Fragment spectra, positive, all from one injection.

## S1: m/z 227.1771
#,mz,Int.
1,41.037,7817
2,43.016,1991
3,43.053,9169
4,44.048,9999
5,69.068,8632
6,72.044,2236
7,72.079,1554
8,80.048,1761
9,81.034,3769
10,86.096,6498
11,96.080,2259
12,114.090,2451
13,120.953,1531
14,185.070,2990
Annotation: C12H23N2O2+; most likely C12H22N2O2 as [M+H]+. No structure assigned. Class: Carboxylic acids and derivatives. Eluted at 225 s.
Structure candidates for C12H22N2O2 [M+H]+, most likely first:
- Cyclo(L-leucyl-leucyl), CC(C)CC1NC(=O)C(CC(C)C)NC1=O (0.15)
- Cyclo-(Leu-Ile), CCC(C)C1N=C(O)C(CC(C)C)N=C1O (0.10)
- not listed (0.75)
Annotated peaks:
- 41.037 = C3H5+
- 43.053 = C3H7+
- 44.048 = C2H6N+
- 72.044 = C3H6NO+
- 80.048 = C5H6N+
- 81.034 = C5H5O+
- 86.096 = C5H12N+
- 96.080 = C6H10N+
- 114.090 = C6H12NO+

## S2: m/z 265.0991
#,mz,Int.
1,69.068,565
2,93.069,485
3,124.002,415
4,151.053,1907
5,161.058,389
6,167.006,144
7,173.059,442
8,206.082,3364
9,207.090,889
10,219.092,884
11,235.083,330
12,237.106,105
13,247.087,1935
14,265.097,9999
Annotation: C16H13N2O2+; most likely C16H12N2O2 as [M+H]+. No structure assigned. Eluted at 226 s.
Structure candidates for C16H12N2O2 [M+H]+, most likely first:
- Perlolyrine, OCc1ccc(-c2nccc3c2[nH]c2ccccc23)o1 (0.40)
- [2-(9H-pyrido[3,4-b]indol-1-yl)furan-3-yl]methanol, OCc1ccoc1-c1nccc2c1[nH]c1ccccc12 (0.27)
- OCc1ccc(-c2nccc3[nH]c4ccccc4c23)o1 (0.08)
- [1-(furan-3-yl)-9H-pyrido[3,4-b]indol-7-yl]methanol, OCc1ccc2c(c1)[nH]c1c(-c3ccoc3)nccc12 (0.03)
- not listed (0.22)
Annotated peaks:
- 151.053 = C12H7+
- 161.058 = C10H9O2+
- 173.059 = C11H9O2+ (loss of C5H4N2)
- 206.082 = C14H10N2+•
- 207.090 = C14H11N2+ (loss of C2H2O2)
- 265.097 = C16H13N2O2+ (precursor)

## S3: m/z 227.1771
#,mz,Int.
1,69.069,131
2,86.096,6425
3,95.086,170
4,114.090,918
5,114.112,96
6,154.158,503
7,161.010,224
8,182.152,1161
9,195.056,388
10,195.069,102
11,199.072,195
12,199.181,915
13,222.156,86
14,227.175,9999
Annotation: C12H23N2O2+; most likely C12H22N2O2 as [M+H]+. No structure assigned. Class: Carboxylic acids and derivatives. Eluted at 227 s.
Structure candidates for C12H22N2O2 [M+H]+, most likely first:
- Cyclo(L-leucyl-leucyl), CC(C)CC1NC(=O)C(CC(C)C)NC1=O (0.51)
- Cyclo-(Leu-Ile), CCC(C)C1N=C(O)C(CC(C)C)N=C1O (0.04)
- not listed (0.45)
Annotated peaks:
- 86.096 = C5H12N+
- 114.090 = C6H12NO+
- 154.158 = C10H20N+ (loss of C2H3NO2)
- 182.152 = C11H20NO+ (loss of CH3NO)
- 227.175 = C12H23N2O2+ (precursor)

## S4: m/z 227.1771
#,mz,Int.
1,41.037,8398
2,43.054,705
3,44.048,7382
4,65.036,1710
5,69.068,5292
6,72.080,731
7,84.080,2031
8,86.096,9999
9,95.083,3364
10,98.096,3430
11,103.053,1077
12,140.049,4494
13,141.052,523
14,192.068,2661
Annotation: C12H23N2O2+; most likely C12H22N2O2 as [M+H]+. No structure assigned. Class: Carboxylic acids and derivatives. Eluted at 227 s.
Structure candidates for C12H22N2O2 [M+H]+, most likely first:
- Cyclo(L-leucyl-leucyl), CC(C)CC1NC(=O)C(CC(C)C)NC1=O (0.15)
- Cyclo-(Leu-Ile), CCC(C)C1N=C(O)C(CC(C)C)N=C1O (0.10)
- not listed (0.75)
Annotated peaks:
- 43.054 = C3H7+
- 44.048 = C2H6N+
- 69.068 = C5H9+
- 72.080 = C4H10N+
- 84.080 = C5H10N+
- 86.096 = C5H12N+
- 98.096 = C6H12N+
- 103.053 = C8H7+

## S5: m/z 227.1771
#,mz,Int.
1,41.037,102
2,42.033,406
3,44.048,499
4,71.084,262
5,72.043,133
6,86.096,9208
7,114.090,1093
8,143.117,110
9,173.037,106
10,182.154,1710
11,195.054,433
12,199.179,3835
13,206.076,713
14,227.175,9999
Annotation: C12H23N2O2+; most likely C12H22N2O2 as [M+H]+. No structure assigned. Eluted at 230 s.
Structure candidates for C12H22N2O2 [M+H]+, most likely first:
- Cyclo(L-leucyl-leucyl), CC(C)CC1NC(=O)C(CC(C)C)NC1=O (0.51)
- Cyclo-(Leu-Ile), CCC(C)C1N=C(O)C(CC(C)C)N=C1O (0.04)
- not listed (0.45)
Annotated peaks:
- 42.033 = C2H4N+
- 44.048 = C2H6N+
- 86.096 = C5H12N+
- 114.090 = C6H12NO+
- 182.154 = C11H20NO+ (loss of CH3NO)
- 199.179 = C11H23N2O+ (loss of CO)
- 227.175 = C12H23N2O2+ (precursor)

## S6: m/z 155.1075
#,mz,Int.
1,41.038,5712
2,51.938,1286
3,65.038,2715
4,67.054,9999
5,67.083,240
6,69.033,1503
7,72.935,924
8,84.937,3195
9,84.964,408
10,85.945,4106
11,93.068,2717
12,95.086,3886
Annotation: Ion formula C9H15O2+; adduct and structure open. Eluted at 232 s.
Annotated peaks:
- 41.038 = C3H5+
- 65.038 = C5H5+ (loss of C4H10O2)
- 67.054 = C5H7+ (loss of C4H8O2)
- 69.033 = C4H5O+ (loss of C5H10O)
- 93.068 = C7H9+ (loss of C2H6O2)
- 95.086 = C7H11+ (loss of C2H4O2)

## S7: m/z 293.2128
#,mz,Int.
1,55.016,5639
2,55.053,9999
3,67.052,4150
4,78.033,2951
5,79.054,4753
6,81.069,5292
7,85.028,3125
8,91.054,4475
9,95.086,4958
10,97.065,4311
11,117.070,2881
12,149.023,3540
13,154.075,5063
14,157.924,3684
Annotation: Ion formula C18H29O3+; adduct and structure open. Eluted at 232 s.
Annotated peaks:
- 55.016 = C3H3O+
- 55.053 = C4H7+
- 79.054 = C6H7+
- 81.069 = C6H9+
- 85.028 = C4H5O2+
- 91.054 = C7H7+
- 95.086 = C7H11+
- 117.070 = C9H9+

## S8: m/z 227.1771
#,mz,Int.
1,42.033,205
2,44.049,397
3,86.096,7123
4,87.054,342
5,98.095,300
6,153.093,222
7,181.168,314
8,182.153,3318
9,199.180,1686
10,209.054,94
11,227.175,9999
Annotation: Ion formula C12H23N2O2+; adduct and structure open. Eluted at 233 s.
Annotated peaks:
- 44.049 = C2H6N+
- 86.096 = C5H12N+
- 87.054 = C3H7N2O+
- 98.095 = C6H12N+
- 181.168 = C11H21N2+ (loss of CH2O2)
- 182.153 = C11H20NO+ (loss of CH3NO)
- 199.180 = C11H23N2O+ (loss of CO)
- 227.175 = C12H23N2O2+ (precursor)

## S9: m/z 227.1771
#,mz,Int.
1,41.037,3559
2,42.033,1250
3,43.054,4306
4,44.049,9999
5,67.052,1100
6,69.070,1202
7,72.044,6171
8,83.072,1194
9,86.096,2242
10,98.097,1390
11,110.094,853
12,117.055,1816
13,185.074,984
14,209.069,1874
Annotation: C12H23N2O2+; most likely C12H22N2O2 as [M+H]+. No structure assigned. Class: Carboxylic acids and derivatives. Eluted at 233 s.
Structure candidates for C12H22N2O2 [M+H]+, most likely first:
- Cyclo(L-leucyl-leucyl), CC(C)CC1NC(=O)C(CC(C)C)NC1=O (0.15)
- Cyclo-(Leu-Ile), CCC(C)C1N=C(O)C(CC(C)C)N=C1O (0.10)
- not listed (0.75)
Annotated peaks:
- 41.037 = C3H5+
- 42.033 = C2H4N+
- 43.054 = C3H7+
- 44.049 = C2H6N+
- 69.070 = C5H9+
- 72.044 = C3H6NO+
- 86.096 = C5H12N+
- 98.097 = C6H12N+

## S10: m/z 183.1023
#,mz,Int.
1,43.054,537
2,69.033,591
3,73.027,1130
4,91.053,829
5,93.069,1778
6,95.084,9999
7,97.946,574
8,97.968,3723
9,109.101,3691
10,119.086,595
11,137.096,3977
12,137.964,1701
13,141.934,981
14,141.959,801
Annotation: C10H15O3+; most likely C10H14O3 as [M+H]+. No structure assigned. Eluted at 233 s.
Annotated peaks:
- 43.054 = C3H7+
- 69.033 = C4H5O+
- 73.027 = C3H5O2+
- 93.069 = C7H9+ (loss of C3H6O3)
- 95.084 = C7H11+ (loss of C3H4O3)
- 109.101 = C8H13+ (loss of C2H2O3)
- 137.096 = C9H13O+ (loss of CH2O2)

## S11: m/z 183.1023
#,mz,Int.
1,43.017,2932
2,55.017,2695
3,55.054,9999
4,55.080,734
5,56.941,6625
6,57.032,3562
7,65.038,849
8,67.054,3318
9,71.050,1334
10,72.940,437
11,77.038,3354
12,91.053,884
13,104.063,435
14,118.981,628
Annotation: Ion formula C10H15O3+; adduct and structure open. Eluted at 233 s.
Annotated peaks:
- 43.017 = C2H3O+
- 55.017 = C3H3O+
- 55.054 = C4H7+
- 65.038 = C5H5+
- 67.054 = C5H7+
- 71.050 = C4H7O+
- 77.038 = C6H5+
- 91.053 = C7H7+ (loss of C3H8O3)

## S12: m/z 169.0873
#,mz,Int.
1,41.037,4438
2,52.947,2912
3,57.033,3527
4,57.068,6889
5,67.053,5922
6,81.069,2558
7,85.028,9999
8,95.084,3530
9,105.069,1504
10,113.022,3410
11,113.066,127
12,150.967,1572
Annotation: Ion formula C9H13O3+; adduct and structure open. Eluted at 234 s.
Annotated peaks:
- 57.033 = C3H5O+
- 67.053 = C5H7+
- 81.069 = C6H9+ (loss of C3H4O3)
- 85.028 = C4H5O2+ (loss of C5H8O)
- 95.084 = C7H11+ (loss of C2H2O3)
- 105.069 = C8H9+ (loss of CH2O2 + H2O)
- 113.022 = C5H5O3+ (loss of C4H8)

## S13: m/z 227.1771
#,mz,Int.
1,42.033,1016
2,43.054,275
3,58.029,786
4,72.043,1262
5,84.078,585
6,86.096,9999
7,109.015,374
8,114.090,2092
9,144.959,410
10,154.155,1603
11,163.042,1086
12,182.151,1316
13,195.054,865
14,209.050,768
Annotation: C12H23N2O2+; most likely C12H22N2O2 as [M+H]+. No structure assigned. Eluted at 235 s.
Structure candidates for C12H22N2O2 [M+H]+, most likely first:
- Cyclo(L-leucyl-leucyl), CC(C)CC1NC(=O)C(CC(C)C)NC1=O (0.33)
- Cyclo-(Leu-Ile), CCC(C)C1N=C(O)C(CC(C)C)N=C1O (0.10)
- cyclo(L-isoleucyl-isoleucyl), CCC(C)C1NC(=O)C(C(C)CC)NC1=O (0.06)
- not listed (0.51)
Annotated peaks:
- 42.033 = C2H4N+
- 58.029 = C2H4NO+
- 72.043 = C3H6NO+
- 86.096 = C5H12N+
- 114.090 = C6H12NO+

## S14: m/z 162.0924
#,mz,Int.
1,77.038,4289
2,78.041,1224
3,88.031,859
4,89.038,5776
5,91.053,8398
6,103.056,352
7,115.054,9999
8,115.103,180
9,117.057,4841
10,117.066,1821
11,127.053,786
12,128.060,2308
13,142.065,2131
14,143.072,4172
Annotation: C10H12NO+; most likely C10H11NO as [M+H]+. No structure assigned. Class: Indoles and derivatives. Eluted at 236 s.
Structure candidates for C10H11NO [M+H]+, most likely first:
- Indole-3-ethanol, OCCc1c[nH]c2ccccc12 (0.44)
- not listed (0.56)
Annotated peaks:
- 77.038 = C6H5+ (loss of C4H7NO)
- 89.038 = C7H5+ (loss of C3H7NO)
- 91.053 = C7H7+ (loss of C3H5NO)
- 115.054 = C9H7+ (loss of CH5NO)
- 117.057 = C8H7N+•
- 127.053 = C10H7+ (loss of H2O + NH3)
- 143.072 = C10H9N+•

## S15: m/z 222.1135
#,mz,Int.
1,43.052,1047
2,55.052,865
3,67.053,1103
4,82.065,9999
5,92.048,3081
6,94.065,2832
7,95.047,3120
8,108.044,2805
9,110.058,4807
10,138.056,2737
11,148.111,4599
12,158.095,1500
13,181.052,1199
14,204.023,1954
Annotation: C12H16NO3+; most likely C12H15NO3 as [M+H]+. No structure assigned. Eluted at 239 s.
Annotated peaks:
- 67.053 = C5H7+
- 82.065 = C5H8N+
- 94.065 = C6H8N+
- 108.044 = C6H6NO+
- 110.058 = C6H8NO+
- 148.111 = C10H14N+ (loss of C2H2O3)
- 158.095 = C11H12N+ (loss of CH2O2 + H2O)

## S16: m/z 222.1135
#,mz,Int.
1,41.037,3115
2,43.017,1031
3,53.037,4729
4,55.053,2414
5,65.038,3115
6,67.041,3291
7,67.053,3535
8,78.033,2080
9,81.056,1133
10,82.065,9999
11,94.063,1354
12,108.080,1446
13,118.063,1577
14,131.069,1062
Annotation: C12H16NO3+; most likely C12H15NO3 as [M+H]+. No structure assigned. Eluted at 239 s.
Annotated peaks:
- 43.017 = C2H3O+
- 53.037 = C4H5+
- 65.038 = C5H5+
- 78.033 = C5H4N+
- 82.065 = C5H8N+
- 108.080 = C7H10N+
- 118.063 = C8H8N+
- 131.069 = C6H11O3+ (loss of C6H5N)

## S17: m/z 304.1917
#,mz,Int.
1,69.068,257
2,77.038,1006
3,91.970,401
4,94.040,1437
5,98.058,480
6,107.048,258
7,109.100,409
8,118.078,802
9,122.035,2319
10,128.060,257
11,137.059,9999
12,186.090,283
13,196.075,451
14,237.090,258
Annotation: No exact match. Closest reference: n-vanillyldecanamide, CCCCCCCCCC(=O)NCc1ccc(O)c(OC)c1 ([M+H]+ 308.2220), shifted by -4.0313 (-H4). (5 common, 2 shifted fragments) Ion C18H26NO3+, neutral C18H25NO3. Probably four fewer hydrogens (two more double bonds or rings); the site is not known. The formula is firmer than the structure. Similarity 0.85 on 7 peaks. Eluted at 247 s.
Annotated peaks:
- 77.038 = C6H5+
- 94.040 = C6H6O+•
- 107.048 = C7H7O+
- 122.035 = C7H6O2+•
- 137.059 = C8H9O2+

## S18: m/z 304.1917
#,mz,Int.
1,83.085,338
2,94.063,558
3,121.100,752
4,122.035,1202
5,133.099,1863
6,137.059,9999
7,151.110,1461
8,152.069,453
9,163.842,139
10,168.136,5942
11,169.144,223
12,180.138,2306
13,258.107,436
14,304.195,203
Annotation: Ion formula C18H26NO3+; adduct and structure open. Class: Phenols. Eluted at 248 s.
Annotated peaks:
- 94.063 = C6H8N+
- 121.100 = C9H13+
- 122.035 = C7H6O2+•
- 137.059 = C8H9O2+
- 151.110 = C10H15O+
- 152.069 = C8H10NO2+
- 168.136 = C10H18NO+
- 180.138 = C11H18NO+

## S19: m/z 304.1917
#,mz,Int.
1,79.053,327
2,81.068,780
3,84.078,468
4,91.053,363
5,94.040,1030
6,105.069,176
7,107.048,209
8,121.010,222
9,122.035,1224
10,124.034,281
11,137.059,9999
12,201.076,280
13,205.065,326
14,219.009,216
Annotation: Ion formula C18H26NO3+; adduct and structure open. Class: Phenols. Eluted at 248 s.
Annotated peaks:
- 81.068 = C6H9+
- 94.040 = C6H6O+•
- 122.035 = C7H6O2+•
- 137.059 = C8H9O2+

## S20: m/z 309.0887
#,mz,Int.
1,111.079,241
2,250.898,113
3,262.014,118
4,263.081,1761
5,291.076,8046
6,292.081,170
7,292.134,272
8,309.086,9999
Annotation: C17H13N2O4+; most likely C17H12N2O4 as [M+H]+. No structure assigned. Eluted at 256 s.
Structure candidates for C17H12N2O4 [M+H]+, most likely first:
- Flazin, O=C(O)c1cc2c([nH]c3ccccc32)c(-c2ccc(CO)o2)n1 (0.43)
- Chaetominedione, O=c1[nH]c(=O)c(-c2ccc(CO)o2)c2[nH]c3ccccc3cc1-2 (0.08)
- O=C(O)CN1C(=O)c2ccccc2N2C(=O)c3ccccc3C12 (0.04)
- not listed (0.45)
Annotated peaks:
- 263.081 = C16H11N2O2+ (loss of CH2O2)
- 291.076 = C17H11N2O3+ (loss of H2O)
- 309.086 = C17H13N2O4+ (precursor)

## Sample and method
Source: Aspergillus christenseniae
Mass spectrometer: 6545 Q-TOF LC/MS
Sample metadata: setting: agar plate screening; medium: malt extract autolysate agar (Oxoid); strain: IBT 22043
Data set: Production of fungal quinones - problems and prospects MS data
